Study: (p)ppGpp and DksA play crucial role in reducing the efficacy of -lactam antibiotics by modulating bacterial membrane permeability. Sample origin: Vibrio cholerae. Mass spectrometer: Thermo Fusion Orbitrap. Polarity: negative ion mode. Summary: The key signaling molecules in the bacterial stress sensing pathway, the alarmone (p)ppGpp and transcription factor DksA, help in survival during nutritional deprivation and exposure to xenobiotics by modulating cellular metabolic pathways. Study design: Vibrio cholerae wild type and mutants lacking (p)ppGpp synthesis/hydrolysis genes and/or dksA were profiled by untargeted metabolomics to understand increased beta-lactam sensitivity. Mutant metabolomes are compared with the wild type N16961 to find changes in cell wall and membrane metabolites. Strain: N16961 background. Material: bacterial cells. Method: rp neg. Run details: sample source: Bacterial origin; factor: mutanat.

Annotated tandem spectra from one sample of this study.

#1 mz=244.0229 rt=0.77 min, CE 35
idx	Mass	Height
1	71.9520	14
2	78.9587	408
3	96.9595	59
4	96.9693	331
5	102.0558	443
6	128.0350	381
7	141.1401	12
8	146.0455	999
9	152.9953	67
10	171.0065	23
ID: Fragments: 152.9953 C3H6O5P-, 146.0455 C5H8NO4-, 128.0350 C5H6NO3-, 102.0558 C4H8NO2-, 96.9693 H2O4P-, 78.9587 O3P-. Tentative composition C5H11NO8P-. Class: Carboxylic acids and derivatives.

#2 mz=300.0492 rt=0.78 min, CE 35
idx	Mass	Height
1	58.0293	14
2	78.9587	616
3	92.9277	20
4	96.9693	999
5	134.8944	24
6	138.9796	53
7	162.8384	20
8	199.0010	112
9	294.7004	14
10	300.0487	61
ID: Assigned ions: 96.9693 H2O4P-, 78.9587 O3P-. Composition C8H15NO9P-; not identified further. Class: Organooxygen compounds.

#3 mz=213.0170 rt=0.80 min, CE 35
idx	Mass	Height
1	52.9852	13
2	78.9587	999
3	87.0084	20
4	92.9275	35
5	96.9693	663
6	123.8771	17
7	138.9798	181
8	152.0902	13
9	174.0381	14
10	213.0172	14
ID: Fragments: 96.9693 H2O4P-, 78.9587 O3P-. Composition C5H10O7P-; not identified further.

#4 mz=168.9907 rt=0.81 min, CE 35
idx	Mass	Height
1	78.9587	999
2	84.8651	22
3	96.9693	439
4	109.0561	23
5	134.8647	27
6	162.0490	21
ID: Fragments: 96.9693 H2O4P-, 78.9587 O3P-. Likely formula C3H7O6P ([M-H]-, ion C3H6O6P-).
Possible structures for C3H7O6P [M-H]- (probability): Glyceraldehyde 3-phosphate, O=CC(O)COP(=O)(O)O, p=0.37; something else, p=0.63

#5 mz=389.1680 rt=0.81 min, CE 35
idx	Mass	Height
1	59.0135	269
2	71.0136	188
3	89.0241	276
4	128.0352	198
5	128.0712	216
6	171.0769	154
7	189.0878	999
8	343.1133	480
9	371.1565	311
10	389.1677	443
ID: Peaks explained: 371.1565 C15H23N4O7-, 189.0878 C7H13N2O4-. Likely formula C15H26N4O8 ([M-H]-, ion C15H25N4O8-).
Possible structures for C15H26N4O8 [M-H]- (probability): alanyl-gamma-glutamyl-meso-diaminopimelic acid, CC(N)C(=O)NC(CCC(=O)NC(CCCC(N)C(=O)O)C(=O)O)C(=O)O, p=0.45; CC(N)C(=O)NC(CCC(=O)O)C(=O)NC(CCCC(N)C(=O)O)C(=O)O, p=0.22; something else, p=0.33

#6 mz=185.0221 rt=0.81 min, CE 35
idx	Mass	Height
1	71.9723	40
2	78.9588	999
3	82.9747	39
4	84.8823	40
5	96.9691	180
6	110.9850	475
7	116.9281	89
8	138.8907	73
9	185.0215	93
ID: Assigned ions: 110.9850 CH4O4P-, 78.9588 O3P-. Composition C4H10O6P-; not identified further. Class: Organic phosphoric acids and derivatives.

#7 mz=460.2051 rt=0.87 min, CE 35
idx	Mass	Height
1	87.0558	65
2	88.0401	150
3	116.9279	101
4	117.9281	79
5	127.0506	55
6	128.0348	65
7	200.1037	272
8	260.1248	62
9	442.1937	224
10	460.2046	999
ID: Main product ions: 442.1937 C18H28N5O8-, 260.1248 C10H18N3O5-, 200.1037 C8H14N3O3-, 128.0348 C5H6NO3-, 88.0401 C3H6NO2-, 87.0558 C3H7N2O-. Likely formula C18H31N5O9 ([M-H]-, ion C18H30N5O9-). Class: Carboxylic acids and derivatives.
Possible structures for C18H31N5O9 [M-H]- (probability): Ala-gamma-Glu-meso-Dap-Ala, CC(N)C(=O)NC(CCC(=O)NC(CCCC(N)C(=O)O)C(=O)NC(C)C(=O)O)C(=O)O, p=0.34; something else, p=0.66

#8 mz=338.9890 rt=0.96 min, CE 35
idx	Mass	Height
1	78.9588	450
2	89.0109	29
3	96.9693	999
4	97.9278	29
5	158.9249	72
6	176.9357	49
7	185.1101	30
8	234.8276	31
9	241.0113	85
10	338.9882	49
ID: Fragment formulas: 241.0113 C6H10O8P-, 96.9693 H2O4P-, 78.9588 O3P-. Likely formula C6H14O12P2 ([M-H]-, ion C6H13O12P2-). Class: Organooxygen compounds.
Possible structures for C6H14O12P2 [M-H]- (probability): Fosfructose, O=P(O)(O)OCC1OC(O)(COP(=O)(O)O)C(O)C1O, p=0.30; 1,6-di-O-phosphono-fructose, O=C(COP(=O)(O)O)C(O)C(O)C(O)COP(=O)(O)O, p=0.14; Fructose 2,6-bisphosphate, O=P(O)(O)OCC1OC(CO)(OP(=O)(O)O)C(O)C1O, p=0.13; something else, p=0.43

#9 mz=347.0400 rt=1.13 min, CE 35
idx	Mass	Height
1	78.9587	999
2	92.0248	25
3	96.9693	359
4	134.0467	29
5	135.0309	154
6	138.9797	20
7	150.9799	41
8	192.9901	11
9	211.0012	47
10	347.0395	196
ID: Diagnostic: 96.9693 dihydrogen phosphate, 78.9587 metaphosphate. Neutral formula C10H13N4O8P ([M-H]-); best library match Inosine-5'-monophosphate, SMILES OC1C(O)C(COP(=O)(O)O)OC1n1cnc2c(=O)[nH]cnc21. (Nucleosides, nucleotides, and analogues > Purine nucleotides)

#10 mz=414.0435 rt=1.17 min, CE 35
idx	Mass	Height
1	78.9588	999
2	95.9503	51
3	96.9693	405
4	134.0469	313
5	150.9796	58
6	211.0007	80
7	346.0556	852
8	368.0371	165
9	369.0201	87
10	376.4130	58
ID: Composition C11H14N5NaO9P-; not identified further. Class: Purine nucleotides. Another ion of the same compound would help confirm this.

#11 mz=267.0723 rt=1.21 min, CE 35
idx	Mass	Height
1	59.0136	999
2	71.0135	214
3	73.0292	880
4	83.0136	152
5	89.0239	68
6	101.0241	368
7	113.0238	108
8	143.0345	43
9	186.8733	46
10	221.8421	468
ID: Fragment formulas: 113.0238 C5H5O3-, 101.0241 C4H5O3-, 83.0136 C4H3O2-, 73.0292 C3H5O2-, 71.0135 C3H3O2-, 59.0136 C2H3O2-. Composition C9H15O9-; not identified further.

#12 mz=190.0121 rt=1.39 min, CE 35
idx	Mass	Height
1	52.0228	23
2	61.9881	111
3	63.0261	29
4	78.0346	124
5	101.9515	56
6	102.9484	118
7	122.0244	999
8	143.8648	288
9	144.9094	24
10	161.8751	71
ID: Composition C7H5NNaO4-; not identified further. Another ion of the same compound would help confirm this.

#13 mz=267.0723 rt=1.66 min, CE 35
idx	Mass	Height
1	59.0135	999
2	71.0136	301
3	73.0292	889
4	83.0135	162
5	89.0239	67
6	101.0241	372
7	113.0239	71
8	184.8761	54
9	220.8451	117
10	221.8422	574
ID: Peaks explained: 101.0241 C4H5O3-, 73.0292 C3H5O2-, 71.0136 C3H3O2-, 59.0135 C2H3O2-. Composition C9H15O9-; not identified further.

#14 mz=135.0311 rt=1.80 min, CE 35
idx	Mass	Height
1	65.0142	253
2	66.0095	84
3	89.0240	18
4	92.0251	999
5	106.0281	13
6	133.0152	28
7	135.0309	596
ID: Assigned ions: 92.0251 C4H2N3-, 65.0142 C3HN2-. Composition C5H3N4O-; not identified further. Class: Imidazopyrimidines.

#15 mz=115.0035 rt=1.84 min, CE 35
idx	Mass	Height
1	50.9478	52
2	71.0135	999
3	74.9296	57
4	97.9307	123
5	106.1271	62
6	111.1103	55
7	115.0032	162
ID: Composition C4H3O4-; not identified further.

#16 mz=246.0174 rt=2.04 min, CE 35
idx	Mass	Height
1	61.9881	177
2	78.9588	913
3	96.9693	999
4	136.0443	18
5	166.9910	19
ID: Fragment formulas: 96.9693 H2O4P-, 78.9588 O3P-. Composition C8H9NO6P-; not identified further.

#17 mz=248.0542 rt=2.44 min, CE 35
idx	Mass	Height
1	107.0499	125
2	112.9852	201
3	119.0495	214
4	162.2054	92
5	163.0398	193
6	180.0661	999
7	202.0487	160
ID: Composition C10H11NNaO5-; not identified further. Class: Carboxylic acids and derivatives. Another ion of the same compound would help confirm this.

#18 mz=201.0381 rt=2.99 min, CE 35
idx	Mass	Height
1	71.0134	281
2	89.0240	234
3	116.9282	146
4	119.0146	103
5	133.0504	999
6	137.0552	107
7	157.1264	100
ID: Composition C6H10NaO6-; not identified further. Another ion of the same compound would help confirm this.

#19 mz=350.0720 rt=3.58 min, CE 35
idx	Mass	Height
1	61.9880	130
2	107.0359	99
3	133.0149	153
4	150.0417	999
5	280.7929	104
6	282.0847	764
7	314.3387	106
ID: Composition C11H13N5NaO7-; not identified further. Another ion of the same compound would help confirm this.

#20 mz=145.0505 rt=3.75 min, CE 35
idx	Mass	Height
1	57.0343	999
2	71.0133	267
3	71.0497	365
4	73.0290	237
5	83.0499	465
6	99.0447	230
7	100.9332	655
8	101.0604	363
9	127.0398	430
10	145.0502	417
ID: Fragment formulas: 127.0398 C6H7O3-, 101.0604 C5H9O2-, 83.0499 C5H7O-, 71.0497 C4H7O-, 71.0133 C3H3O2-, 57.0343 C3H5O-. Composition C6H9O4-; not identified further.
